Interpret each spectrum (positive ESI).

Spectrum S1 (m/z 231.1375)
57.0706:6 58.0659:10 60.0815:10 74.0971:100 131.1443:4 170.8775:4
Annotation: Unknown. RT 0.8 min.

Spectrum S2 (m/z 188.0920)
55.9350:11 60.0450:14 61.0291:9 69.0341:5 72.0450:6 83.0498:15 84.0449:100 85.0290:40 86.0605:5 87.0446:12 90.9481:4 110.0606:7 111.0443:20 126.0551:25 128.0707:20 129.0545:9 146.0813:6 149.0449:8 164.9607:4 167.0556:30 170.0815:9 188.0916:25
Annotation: Ion formula C8H14NO4+; adduct and structure open. Likely class: Organooxygen compounds. RT 0.8 min.
Fragment ions: 60.0450: C2H6NO+ (loss of C6H8O3); 61.0291: C2H5O2+ (loss of C6H9NO2); 69.0341: C4H5O+ (loss of C4H9NO3); 72.0450: C3H6NO+ (loss of C5H8O3); 83.0498: C5H7O+ (loss of C3H7NO3); 84.0449: C4H6NO+ (loss of C4H8O3); 85.0290: C4H5O2+ (loss of C4H9NO2); 86.0605: C4H8NO+ (loss of C4H6O3); 87.0446: C4H7O2+ (loss of C4H7NO2); 110.0606: C6H8NO+ (loss of C2H6O3); 111.0443: C6H7O2+ (loss of C2H7NO2); 126.0551: C6H8NO2+ (loss of C2H6O2); 128.0707: C6H10NO2+ (loss of C2H4O2); 129.0545: C6H9O3+ (loss of C2H5NO); 146.0813: C6H12NO3+ (loss of C2H2O); 170.0815: C8H12NO3+ (loss of H2O); 188.0916: C8H14NO4+ precursor

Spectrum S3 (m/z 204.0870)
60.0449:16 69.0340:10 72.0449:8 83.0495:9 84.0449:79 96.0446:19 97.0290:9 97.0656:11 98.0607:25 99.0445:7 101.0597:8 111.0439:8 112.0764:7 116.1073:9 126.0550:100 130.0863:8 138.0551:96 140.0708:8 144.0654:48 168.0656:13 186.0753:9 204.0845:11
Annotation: C8H15NO6, seen as [M+H-H2O]+. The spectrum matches N-acetylglucosamine, C(C)(=O)NC1C(O)OC(CO)C(O)C1O (MSI level 2). Ambiguous: N-Acetyl-D-Mannosamine (CC(O)=NC(C=O)C(O)C(O)C(O)CO) fits too. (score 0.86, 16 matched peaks). RT 0.9 min.
Fragment ions: 60.0449: C2H6NO+ (loss of C6H8O4); 69.0340: C4H5O+ (loss of C4H9NO4); 72.0449: C3H6NO+ (loss of C5H8O4); 84.0449: C4H6NO+ (loss of C4H8O4); 96.0446: C5H6NO+ (loss of C3H8O4); 97.0290: C5H5O2+ (loss of C3H9NO3); 98.0607: C5H8NO+ (loss of C3H6O4); 99.0445: C5H7O2+ (loss of C3H7NO3); 126.0550: C6H8NO2+ (loss of C2H6O3); 138.0551: C7H8NO2+ (loss of CH6O3); 144.0654: C6H10NO3+ (loss of C2H4O2); 168.0656: C8H10NO3+ (loss of 2 H2O)

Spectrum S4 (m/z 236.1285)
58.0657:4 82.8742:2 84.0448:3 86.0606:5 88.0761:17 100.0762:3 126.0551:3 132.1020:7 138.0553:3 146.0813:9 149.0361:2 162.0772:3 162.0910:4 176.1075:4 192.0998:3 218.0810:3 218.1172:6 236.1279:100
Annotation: Ion formula C13H18NO3+; adduct and structure open. RT 0.9 min.
Fragment ions: 58.0657: C3H8N+ (loss of C10H10O3); 84.0448: C4H6NO+ (loss of C9H12O2); 86.0606: C4H8NO+ (loss of C9H10O2); 88.0761: C4H10NO+ (loss of C9H8O2); 100.0762: C5H10NO+ (loss of C8H8O2); 126.0551: C6H8NO2+ (loss of C7H10O); 132.1020: C6H14NO2+ (loss of C7H4O); 138.0553: C7H8NO2+ (loss of C6H10O); 146.0813: C6H12NO3+ (loss of C7H6); 162.0910: C10H12NO+ (loss of C3H6O2); 176.1075: C11H14NO+ (loss of C2H4O2); 218.1172: C13H16NO2+ (loss of H2O); 236.1279: C13H18NO3+ precursor

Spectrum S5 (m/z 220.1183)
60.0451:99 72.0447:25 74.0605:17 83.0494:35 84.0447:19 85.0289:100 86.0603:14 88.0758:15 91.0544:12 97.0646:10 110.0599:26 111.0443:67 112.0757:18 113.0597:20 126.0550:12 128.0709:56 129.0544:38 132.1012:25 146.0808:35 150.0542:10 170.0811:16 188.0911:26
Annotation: C9H18NO5+; most likely C9H17NO5 as [M+H]+. No structure assigned. Likely class: Organooxygen compounds. RT 0.9 min.
Fragment ions: 60.0451: C2H6NO+ (loss of C7H12O4); 72.0447: C3H6NO+ (loss of C6H12O4); 74.0605: C3H8NO+ (loss of C6H10O4); 83.0494: C5H7O+ (loss of C4H11NO4); 84.0447: C4H6NO+ (loss of C5H12O4); 85.0289: C4H5O2+ (loss of C5H13NO3); 86.0603: C4H8NO+ (loss of C5H10O4); 88.0758: C4H10NO+ (loss of C5H8O4); 91.0544: C7H7+ (loss of C2H11NO5); 97.0646: C6H9O+ (loss of C3H9NO4); 110.0599: C6H8NO+ (loss of C3H10O4); 111.0443: C6H7O2+ (loss of C3H11NO3); 112.0757: C6H10NO+ (loss of C3H8O4); 113.0597: C6H9O2+ (loss of C3H9NO3); 126.0550: C6H8NO2+ (loss of C3H10O3); 128.0709: C6H10NO2+ (loss of C3H8O3); 129.0544: C6H9O3+ (loss of C3H9NO2); 146.0808: C6H12NO3+ (loss of C3H6O2); 170.0811: C8H12NO3+ (loss of CH6O2)

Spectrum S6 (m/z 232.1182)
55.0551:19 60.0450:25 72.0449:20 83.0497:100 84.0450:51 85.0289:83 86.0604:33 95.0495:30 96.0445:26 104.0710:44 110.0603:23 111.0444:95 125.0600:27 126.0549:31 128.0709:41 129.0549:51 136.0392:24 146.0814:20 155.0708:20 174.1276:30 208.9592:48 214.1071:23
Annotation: Ion formula C10H18NO5+; adduct and structure open. RT 0.9 min.
Fragment ions: 55.0551: C4H7+ (loss of C6H11NO5); 60.0450: C2H6NO+ (loss of C8H12O4); 72.0449: C3H6NO+ (loss of C7H12O4); 83.0497: C5H7O+ (loss of C5H11NO4); 84.0450: C4H6NO+ (loss of C6H12O4); 85.0289: C4H5O2+ (loss of C6H13NO3); 86.0604: C4H8NO+ (loss of C6H10O4); 95.0495: C6H7O+ (loss of C4H11NO4); 96.0445: C5H6NO+ (loss of C5H12O4); 104.0710: C4H10NO2+ (loss of C6H8O3); 110.0603: C6H8NO+ (loss of C4H10O4); 111.0444: C6H7O2+ (loss of C4H11NO3); 125.0600: C7H9O2+ (loss of C3H9NO3); 126.0549: C6H8NO2+ (loss of C4H10O3); 128.0709: C6H10NO2+ (loss of C4H8O3); 129.0549: C6H9O3+ (loss of C4H9NO2); 136.0392: C7H6NO2+ (loss of C3H12O3); 146.0814: C6H12NO3+ (loss of C4H6O2); 155.0708: C8H11O3+ (loss of C2H7NO2); 214.1071: C10H16NO4+ (loss of H2O)

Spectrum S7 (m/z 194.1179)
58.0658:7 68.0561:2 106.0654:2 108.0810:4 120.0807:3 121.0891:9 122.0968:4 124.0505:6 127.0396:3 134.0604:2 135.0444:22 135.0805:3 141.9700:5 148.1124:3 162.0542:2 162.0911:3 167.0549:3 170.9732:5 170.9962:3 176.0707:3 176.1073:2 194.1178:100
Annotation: Ion formula C11H16NO2+; adduct and structure open. RT 0.9 min.
Fragment ions: 58.0658: C3H8N+ (loss of C8H8O2); 106.0654: C7H8N+ (loss of C4H8O2); 108.0810: C7H10N+ (loss of C4H6O2); 120.0807: C8H10N+ (loss of C3H6O2); 121.0891: C8H11N+•; 122.0968: C8H12N+ (loss of C3H4O2); 134.0604: C8H8NO+ (loss of C3H8O); 135.0444: C8H7O2+ (loss of C3H9N); 135.0805: C9H11O+ (loss of C2H5NO); 148.1124: C10H14N+ (loss of CH2O2); 162.0911: C10H12NO+ (loss of CH4O); 176.1073: C11H14NO+ (loss of H2O); 194.1178: C11H16NO2+ precursor

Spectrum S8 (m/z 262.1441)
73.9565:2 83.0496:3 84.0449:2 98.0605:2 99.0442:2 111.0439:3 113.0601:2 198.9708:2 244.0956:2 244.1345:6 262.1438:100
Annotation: Ion formula C15H20NO3+; adduct and structure open. RT 1.0 min.
Fragment ions: 83.0496: C5H7O+ (loss of C10H13NO2); 84.0449: C4H6NO+ (loss of C11H14O2); 98.0605: C5H8NO+ (loss of C10H12O2); 99.0442: C5H7O2+ (loss of C10H13NO); 111.0439: C6H7O2+ (loss of C9H13NO); 113.0601: C6H9O2+ (loss of C9H11NO); 244.1345: C15H18NO2+ (loss of H2O); 262.1438: C15H20NO3+ precursor

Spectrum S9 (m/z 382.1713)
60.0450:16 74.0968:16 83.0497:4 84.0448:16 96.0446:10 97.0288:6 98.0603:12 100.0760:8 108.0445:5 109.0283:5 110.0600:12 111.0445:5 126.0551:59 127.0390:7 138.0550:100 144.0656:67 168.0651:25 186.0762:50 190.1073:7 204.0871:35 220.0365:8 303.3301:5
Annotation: C15H28NO10+; most likely C15H27NO10 as [M+H]+. No structure assigned. Likely class: Organooxygen compounds. RT 1.0 min.
Fragment ions: 60.0450: C2H6NO+; 74.0968: C4H12N+; 84.0448: C4H6NO+; 96.0446: C5H6NO+; 97.0288: C5H5O2+; 98.0603: C5H8NO+; 100.0760: C5H10NO+; 108.0445: C6H6NO+; 109.0283: C6H5O2+; 110.0600: C6H8NO+; 111.0445: C6H7O2+; 126.0551: C6H8NO2+; 127.0390: C6H7O3+; 138.0550: C7H8NO2+; 144.0656: C6H10NO3+; 168.0651: C8H10NO3+; 186.0762: C8H12NO4+ (loss of C7H16O6); 190.1073: C8H16NO4+ (loss of C7H12O6); 204.0871: C8H14NO5+ (loss of C7H14O5)

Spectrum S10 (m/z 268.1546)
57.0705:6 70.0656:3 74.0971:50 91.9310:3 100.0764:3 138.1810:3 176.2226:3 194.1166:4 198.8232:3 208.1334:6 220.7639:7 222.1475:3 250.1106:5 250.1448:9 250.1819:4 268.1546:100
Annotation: Ion formula C14H22NO4+; adduct and structure open. RT 1.0 min.
Fragment ions: 57.0705: C4H9+; 70.0656: C4H8N+ (loss of C10H14O4); 74.0971: C4H12N+ (loss of C10H10O4); 100.0764: C5H10NO+ (loss of C9H12O3); 208.1334: C12H18NO2+ (loss of C2H4O2); 250.1448: C14H20NO3+ (loss of H2O); 268.1546: C14H22NO4+ precursor

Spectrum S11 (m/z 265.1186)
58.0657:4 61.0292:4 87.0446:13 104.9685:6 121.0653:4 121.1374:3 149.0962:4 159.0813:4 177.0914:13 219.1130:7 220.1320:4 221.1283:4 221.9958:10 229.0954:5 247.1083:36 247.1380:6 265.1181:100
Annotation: Ion formula probably C13H17N2O4+. RT 1.0 min.
Fragment ions: 58.0657: C3H8N+; 61.0292: C2H5O2+; 87.0446: C4H7O2+ (loss of C9H10N2O2); 121.0653: C8H9O+ (loss of C5H8N2O3); 149.0962: C10H13O+ (loss of C3H4N2O3); 159.0813: C11H11O+ (loss of C2H6N2O3); 177.0914: C11H13O2+ (loss of C2H4N2O2); 219.1130: C12H15N2O2+ (loss of CH2O2); 221.1283: C12H17N2O2+ (loss of CO2); 247.1083: C13H15N2O3+ (loss of H2O); 265.1181: C13H17N2O4+ precursor

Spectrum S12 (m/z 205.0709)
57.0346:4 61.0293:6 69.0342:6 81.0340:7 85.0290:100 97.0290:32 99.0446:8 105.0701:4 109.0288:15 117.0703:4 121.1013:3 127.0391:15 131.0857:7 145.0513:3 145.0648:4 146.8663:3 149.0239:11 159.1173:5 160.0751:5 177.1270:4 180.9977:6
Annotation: Ion formula C8H13O6+; adduct and structure open. RT 1.1 min.
Fragment ions: 61.0293: C2H5O2+ (loss of C6H8O4); 69.0342: C4H5O+ (loss of C4H8O5); 81.0340: C5H5O+ (loss of C3H8O5); 85.0290: C4H5O2+ (loss of C4H8O4); 97.0290: C5H5O2+ (loss of C3H8O4); 99.0446: C5H7O2+ (loss of C3H6O4); 109.0288: C6H5O2+ (loss of C2H8O4); 127.0391: C6H7O3+ (loss of C2H6O3)

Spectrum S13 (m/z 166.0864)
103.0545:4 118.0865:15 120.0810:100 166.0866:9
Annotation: Phenylalanine, NC(Cc1ccccc1)C(=O)O; C9H11NO2, [M+H]+. No standard was run. Likely class: Carboxylic acids and derivatives. RT 1.1 min.
Fragment ions: 120.0810: C8H10N+ phenylalanine immonium; 166.0866: C9H12NO2+ precursor
Possible structures for C9H11NO2 [M+H]+ (probability): Phenylalanine, NC(Cc1ccccc1)C(=O)O, p=0.91; other, p=0.09

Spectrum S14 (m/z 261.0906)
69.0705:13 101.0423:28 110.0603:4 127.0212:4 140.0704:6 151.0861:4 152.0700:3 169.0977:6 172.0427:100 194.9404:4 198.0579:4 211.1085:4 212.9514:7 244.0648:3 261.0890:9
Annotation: C10H17N2O4S+; most likely C10H16N2O4S as [M+H]+. No structure assigned. Likely class: Carboxylic acids and derivatives. RT 1.2 min.
Fragment ions: 69.0705: C5H9+ (loss of C5H8N2O4S); 101.0423: C5H9S+ (loss of C5H8N2O4); 110.0603: C6H8NO+ (loss of C4H9NO3S); 140.0704: C7H10NO2+ (loss of C3H7NO2S); 169.0977: C8H13N2O2+ (loss of C2H4O2S); 172.0427: C7H10NO2S+ (loss of C3H7NO2); 198.0579: C9H12NO2S+ (loss of CH5NO2); 261.0890: C10H17N2O4S+ precursor

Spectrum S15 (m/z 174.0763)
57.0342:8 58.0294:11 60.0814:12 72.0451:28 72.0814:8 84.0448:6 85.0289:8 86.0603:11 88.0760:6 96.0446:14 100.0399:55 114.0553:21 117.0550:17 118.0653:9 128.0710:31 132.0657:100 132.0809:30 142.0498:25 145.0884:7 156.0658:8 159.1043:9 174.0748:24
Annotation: Ion formula C7H12NO4+; adduct and structure open. RT 1.2 min.
Fragment ions: 57.0342: C3H5O+ (loss of C4H7NO3); 58.0294: C2H4NO+ (loss of C5H8O3); 60.0814: C3H10N+ (loss of C4H2O4); 72.0451: C3H6NO+ (loss of C4H6O3); 72.0814: C4H10N+ (loss of C3H2O4); 84.0448: C4H6NO+ (loss of C3H6O3); 85.0289: C4H5O2+ (loss of C3H7NO2); 86.0603: C4H8NO+ (loss of C3H4O3); 88.0760: C4H10NO+ (loss of C3H2O3); 96.0446: C5H6NO+ (loss of C2H6O3); 100.0399: C4H6NO2+ (loss of C3H6O2); 114.0553: C5H8NO2+ (loss of C2H4O2); 117.0550: C5H9O3+ (loss of C2H3NO); 128.0710: C6H10NO2+ (loss of CH2O2); 132.0657: C5H10NO3+ (loss of C2H2O); 142.0498: C6H8NO3+ (loss of CH4O); 156.0658: C7H10NO3+ (loss of H2O); 174.0748: C7H12NO4+ precursor

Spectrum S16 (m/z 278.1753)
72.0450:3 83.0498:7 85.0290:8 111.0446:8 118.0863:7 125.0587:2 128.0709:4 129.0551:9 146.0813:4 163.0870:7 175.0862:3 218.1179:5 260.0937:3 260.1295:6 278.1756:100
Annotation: Ion formula C16H24NO3+; adduct and structure open. RT 1.2 min.
Fragment ions: 72.0450: C3H6NO+; 83.0498: C5H7O+ (loss of C11H17NO2); 85.0290: C4H5O2+ (loss of C12H19NO); 111.0446: C6H7O2+ (loss of C10H17NO); 118.0863: C5H12NO2+ (loss of C11H12O); 128.0709: C6H10NO2+ (loss of C10H14O); 129.0551: C6H9O3+ (loss of C10H15N); 146.0813: C6H12NO3+ (loss of C10H12); 218.1179: C13H16NO2+ (loss of C3H8O); 278.1756: C16H24NO3+ precursor

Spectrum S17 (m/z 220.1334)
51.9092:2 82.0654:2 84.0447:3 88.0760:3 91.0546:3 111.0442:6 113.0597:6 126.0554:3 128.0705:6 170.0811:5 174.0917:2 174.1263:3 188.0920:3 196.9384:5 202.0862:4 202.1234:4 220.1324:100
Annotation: Ion formula probably C13H18NO2+. RT 1.2 min.
Fragment ions: 82.0654: C5H8N+ (loss of C8H10O2); 84.0447: C4H6NO+ (loss of C9H12O); 88.0760: C4H10NO+ (loss of C9H8O); 91.0546: C7H7+ (loss of C6H11NO2); 111.0442: C6H7O2+ (loss of C7H11N); 113.0597: C6H9O2+ (loss of C7H9N); 126.0554: C6H8NO2+ (loss of C7H10); 128.0705: C6H10NO2+ (loss of C7H8); 174.0917: C11H12NO+ (loss of C2H6O); 202.1234: C13H16NO+ (loss of H2O); 220.1324: C13H18NO2+ precursor

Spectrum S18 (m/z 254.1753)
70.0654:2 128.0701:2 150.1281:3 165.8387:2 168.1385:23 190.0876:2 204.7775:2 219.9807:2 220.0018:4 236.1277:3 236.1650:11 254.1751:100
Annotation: Ion formula C14H24NO3+; adduct and structure open. RT 1.2 min.
Fragment ions: 70.0654: C4H8N+ (loss of C10H16O3); 128.0701: C6H10NO2+ (loss of C8H14O); 150.1281: C10H16N+ (loss of C4H8O3); 168.1385: C10H18NO+ (loss of C4H6O2); 236.1650: C14H22NO2+ (loss of H2O); 254.1751: C14H24NO3+ precursor

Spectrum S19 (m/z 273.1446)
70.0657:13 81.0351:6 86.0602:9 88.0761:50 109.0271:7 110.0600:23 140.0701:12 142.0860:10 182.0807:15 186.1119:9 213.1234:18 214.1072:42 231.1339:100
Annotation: Ion formula C12H21N2O5+; adduct and structure open. RT 1.3 min.
Fragment ions: 70.0657: C4H8N+; 86.0602: C4H8NO+ (loss of C8H13NO4); 88.0761: C4H10NO+ (loss of C8H11NO4); 110.0600: C6H8NO+ (loss of C6H13NO4); 140.0701: C7H10NO2+ (loss of C5H11NO3); 142.0860: C7H12NO2+ (loss of C5H9NO3); 182.0807: C9H12NO3+ (loss of C3H9NO2); 186.1119: C9H16NO3+ (loss of C3H5NO2); 213.1234: C10H17N2O3+ (loss of C2H4O2); 214.1072: C10H16NO4+ (loss of C2H5NO); 231.1339: C10H19N2O4+ (loss of C2H2O)

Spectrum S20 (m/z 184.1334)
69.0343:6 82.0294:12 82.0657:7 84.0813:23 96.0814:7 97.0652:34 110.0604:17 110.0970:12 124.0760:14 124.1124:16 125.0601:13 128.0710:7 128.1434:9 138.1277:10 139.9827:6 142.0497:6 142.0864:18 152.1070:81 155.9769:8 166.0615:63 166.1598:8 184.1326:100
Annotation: Ion formula C10H18NO2+; adduct and structure open. RT 1.3 min.
Fragment ions: 69.0343: C4H5O+ (loss of C6H13NO); 82.0294: C4H4NO+ (loss of C6H14O); 82.0657: C5H8N+ (loss of C5H10O2); 84.0813: C5H10N+ (loss of C5H8O2); 96.0814: C6H10N+ (loss of C4H8O2); 97.0652: C6H9O+ (loss of C4H9NO); 110.0604: C6H8NO+ (loss of C4H10O); 110.0970: C7H12N+ (loss of C3H6O2); 124.0760: C7H10NO+ (loss of C3H8O); 124.1124: C8H14N+ (loss of C2H4O2); 125.0601: C7H9O2+ (loss of C3H9N); 128.0710: C6H10NO2+ (loss of C4H8); 128.1434: C8H18N+ (loss of C2O2); 138.1277: C9H16N+ (loss of CH2O2); 142.0864: C7H12NO2+ (loss of C3H6); 152.1070: C9H14NO+ (loss of CH4O); 184.1326: C10H18NO2+ precursor

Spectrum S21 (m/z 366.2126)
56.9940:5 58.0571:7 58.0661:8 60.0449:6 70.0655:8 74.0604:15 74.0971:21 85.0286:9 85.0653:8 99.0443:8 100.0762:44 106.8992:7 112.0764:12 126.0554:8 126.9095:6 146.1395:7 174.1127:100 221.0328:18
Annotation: C16H32NO8+; most likely C16H31NO8 as [M+H]+. No structure assigned. Likely class: Organooxygen compounds. RT 1.3 min.
Fragment ions: 58.0661: C3H8N+; 60.0449: C2H6NO+; 70.0655: C4H8N+; 74.0604: C3H8NO+; 74.0971: C4H12N+; 85.0286: C4H5O2+; 85.0653: C5H9O+; 99.0443: C5H7O2+; 100.0762: C5H10NO+; 112.0764: C6H10NO+; 126.0554: C6H8NO2+; 174.1127: C8H16NO3+ (loss of C8H16O5)

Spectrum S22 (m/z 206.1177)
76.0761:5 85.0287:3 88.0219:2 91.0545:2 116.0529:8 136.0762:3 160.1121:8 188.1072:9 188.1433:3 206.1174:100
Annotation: Ion formula C12H16NO2+; adduct and structure open. RT 1.4 min.
Fragment ions: 76.0761: C3H10NO+ (loss of C9H6O); 85.0287: C4H5O2+ (loss of C8H11N); 91.0545: C7H7+ (loss of C5H9NO2); 136.0762: C8H10NO+ (loss of C4H6O); 160.1121: C11H14N+ (loss of CH2O2); 188.1072: C12H14NO+ (loss of H2O); 206.1174: C12H16NO2+ precursor

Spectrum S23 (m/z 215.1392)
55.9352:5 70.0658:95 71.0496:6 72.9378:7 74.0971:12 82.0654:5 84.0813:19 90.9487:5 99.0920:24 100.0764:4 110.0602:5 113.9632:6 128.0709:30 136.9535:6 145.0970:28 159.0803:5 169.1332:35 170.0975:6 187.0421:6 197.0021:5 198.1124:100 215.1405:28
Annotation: C10H19N2O3+; most likely C10H18N2O3 as [M+H]+. No structure assigned. RT 1.4 min.
Fragment ions: 70.0658: C4H8N+ (loss of C6H11NO3); 71.0496: C4H7O+ (loss of C6H12N2O2); 74.0971: C4H12N+ (loss of C6H7NO3); 82.0654: C5H8N+ (loss of C5H11NO3); 84.0813: C5H10N+ (loss of C5H9NO3); 99.0920: C5H11N2+ (loss of C5H8O3); 100.0764: C5H10NO+ (loss of C5H9NO2); 110.0602: C6H8NO+ (loss of C4H11NO2); 128.0709: C6H10NO2+ (loss of C4H9NO); 145.0970: C6H13N2O2+ (loss of C4H6O); 169.1332: C9H17N2O+ (loss of CH2O2); 198.1124: C10H16NO3+ (loss of NH3); 215.1405: C10H19N2O3+ precursor

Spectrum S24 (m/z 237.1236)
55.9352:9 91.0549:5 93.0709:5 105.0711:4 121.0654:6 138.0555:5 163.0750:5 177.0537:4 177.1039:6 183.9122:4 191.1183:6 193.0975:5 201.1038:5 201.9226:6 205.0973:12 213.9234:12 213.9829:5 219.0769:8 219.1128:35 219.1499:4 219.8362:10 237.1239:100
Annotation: Ion formula C12H17N2O3+; adduct and structure open. RT 1.4 min.
Fragment ions: 91.0549: C7H7+ (loss of C5H10N2O3); 93.0709: C7H9+ (loss of C5H8N2O3); 121.0654: C8H9O+ (loss of C4H8N2O2); 138.0555: C7H8NO2+ (loss of C5H9NO); 163.0750: C10H11O2+ (loss of C2H6N2O); 191.1183: C11H15N2O+ (loss of CH2O2); 193.0975: C10H13N2O2+ (loss of C2H4O); 205.0973: C11H13N2O2+ (loss of CH4O); 219.1128: C12H15N2O2+ (loss of H2O); 237.1239: C12H17N2O3+ precursor

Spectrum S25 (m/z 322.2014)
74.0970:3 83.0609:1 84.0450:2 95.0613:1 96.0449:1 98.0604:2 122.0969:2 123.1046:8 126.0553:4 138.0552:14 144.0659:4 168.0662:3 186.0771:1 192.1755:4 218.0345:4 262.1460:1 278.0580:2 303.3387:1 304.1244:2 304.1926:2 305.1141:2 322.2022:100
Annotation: Ion formula C18H28NO4+; adduct and structure open. RT 1.4 min.
Fragment ions: 74.0970: C4H12N+; 84.0450: C4H6NO+; 96.0449: C5H6NO+; 98.0604: C5H8NO+; 122.0969: C8H12N+; 126.0553: C6H8NO2+ (loss of C12H20O2); 138.0552: C7H8NO2+ (loss of C11H20O2); 144.0659: C6H10NO3+ (loss of C12H18O); 168.0662: C8H10NO3+ (loss of C10H18O); 186.0771: C8H12NO4+ (loss of C10H16); 192.1755: C13H22N+ (loss of C5H6O4); 322.2022: C18H28NO4+ precursor

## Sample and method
Source given for the study: environmental samples
Acquired on: Q Exactive HF
Preparation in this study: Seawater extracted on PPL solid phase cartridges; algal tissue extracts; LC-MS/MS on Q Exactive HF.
Material: seawater dissolved organic matter
Water position: Benthos
Extract: PPL solid phase extraction
Setting: kelp forest site 1
Project: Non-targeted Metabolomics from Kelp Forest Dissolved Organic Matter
Keywords: Dissolved Organic Matter, DOM, Metabolomics, Kelp, Algae
MassIVE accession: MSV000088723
